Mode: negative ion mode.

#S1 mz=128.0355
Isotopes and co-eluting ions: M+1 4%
57.0344:25[C3H5O- loss of C2HNO2] 62.0818:11 67.0190:17[C4H3O- loss of CH3NO2] 82.0302:17[C4H4NO- loss of CH2O2] 85.0301:14[C4H5O2- loss of HNCO] 128.0355:999[precursor]
Annotation: The ion is C5H6NO3-. Estimated probability 1.00. Observed at 5.0 min. CE 40.

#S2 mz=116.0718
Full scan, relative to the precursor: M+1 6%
59.0137:26[C2H3O2- loss of C3H7N] 63.9405:13 72.0458:17[C3H6NO- loss of C2H4O] 73.0297:78[C3H5O2- loss of C2H5N] 74.0250:55[C2H4NO2- loss of C3H6] 78.9403:15 89.0150:23 98.0249:29 99.9258:60 116.0719:999[precursor]
Annotation: The ion is C5H10NO2-. Class: Carboxylic acids and derivatives. Estimated probability 1.00. Observed at 5.0 min. CE 40.

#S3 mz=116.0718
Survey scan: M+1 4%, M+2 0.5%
59.0136:21[C2H3O2- loss of C3H7N] 73.0296:53[C3H5O2- loss of C2H5N] 74.0249:30[C2H4NO2- loss of C3H6] 89.0149:22 98.0246:32 99.9258:48 116.0718:999[precursor]
Annotation: The ion is C5H10NO2-. Estimated probability 1.00. Observed at 5.2 min. CE 40.

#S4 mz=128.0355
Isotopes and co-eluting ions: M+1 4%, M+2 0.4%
50.9932:12 52.0328:15 57.0343:36[C3H5O- loss of C2HNO2] 67.0189:28[C4H3O- loss of CH3NO2] 82.0300:14[C4H4NO- loss of CH2O2] 85.0299:15[C4H5O2- loss of HNCO] 120.9549:19 128.0355:999[precursor]
Annotation: The ion is C5H6NO3-. Estimated probability 1.00. Observed at 5.5 min. CE 40.

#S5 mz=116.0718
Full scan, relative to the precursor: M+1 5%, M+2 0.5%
59.0136:30[C2H3O2- loss of C3H7N] 73.0297:88[C3H5O2- loss of C2H5N] 74.0249:27[C2H4NO2- loss of C3H6] 83.0344:16 88.0409:17[C3H6NO2- loss of C2H4] 89.0147:20 98.0249:26 99.9258:46 116.0718:999[precursor]
Annotation: The ion is C5H10NO2-. Class: Carboxylic acids and derivatives. Estimated probability 1.00. Observed at 5.6 min. CE 40.

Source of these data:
Organism or sample type: Mus musculus
Mass spectrometer: Thermo Q Exactive Orbitrap
This injection: time: 2 hours after treatment; treatment: vehicle (saline, oral gavage); material: tumor interstitial fluid (pancreatic ductal adenocarcinoma); chromatography: HILIC; XBridge Amide (100 x 4.6mm,3.5um)
Project: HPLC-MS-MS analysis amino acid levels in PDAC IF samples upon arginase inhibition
